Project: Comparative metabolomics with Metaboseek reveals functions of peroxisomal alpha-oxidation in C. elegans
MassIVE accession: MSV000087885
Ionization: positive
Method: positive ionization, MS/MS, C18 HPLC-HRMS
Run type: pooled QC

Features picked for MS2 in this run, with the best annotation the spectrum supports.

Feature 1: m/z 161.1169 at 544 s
55.0184 (4) 55.0548 (34)(C4H7+) 69.0703 (26)(C5H9+ (loss of C3H8O3)) 83.0857 (100)(C6H11+ (loss of C2H6O3)) 111.0802 (22)(C7H11O+ (loss of CH6O2)) 143.1064 (6)(C8H15O2+ (loss of H2O))
Result: Ion C8H17O3+, likely [M+H]+ of C8H16O3; structure open.

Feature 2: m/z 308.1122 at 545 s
55.0548 (3) 85.0286 (11)(C4H5O2+) 99.0077 (4)(C4H3O3+) 103.0390 (5)(C4H7O3+) 113.0230 (4) 118.0649 (100)(C8H8N+) 131.0334 (5)(C5H7O4+) 141.0180 (21)(C6H5O4+) 143.1065 (12) 158.0598 (28)(C10H8NO+) 159.0288 (6)(C6H7O5+) 161.1168 (4) 173.0442 (24)(C7H9O5+) 186.0547 (7)(C11H8NO2+) 191.0545 (5)(C7H11O6+) 218.0808 (35)(C12H12NO3+ (loss of C3H6O3))
Result: Ion C15H18NO6+, likely [M+H]+ of C15H17NO6; structure open.
Possible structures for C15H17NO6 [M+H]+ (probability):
COC(=O)C1OC(n2ccc3ccccc32)C(O)C(O)C1O (in silico), p=13%
not listed, p=87%

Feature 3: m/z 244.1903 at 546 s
62.0605 (100)(C2H8NO+) 81.0701 (5)(C6H9+) 137.1324 (7)(C10H17+) 147.1167 (4)(C11H15+ (loss of C2H11NO3)) 201.1481 (6)(C11H21O3+ (loss of C2H5N)) 226.1798 (33)(C13H24NO2+ (loss of H2O)) 227.1640 (12)(C13H23O3+ (loss of NH3)) 244.1904 (6)(C13H26NO3+ (precursor))
Result: Ion C13H26NO3+, likely [M+H]+ of C13H25NO3; structure open. Class: Organonitrogen compounds.
Possible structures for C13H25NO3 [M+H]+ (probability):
CC(=O)CCCCCCCCC(=O)NCCO (in silico), p=13%
not listed, p=87%
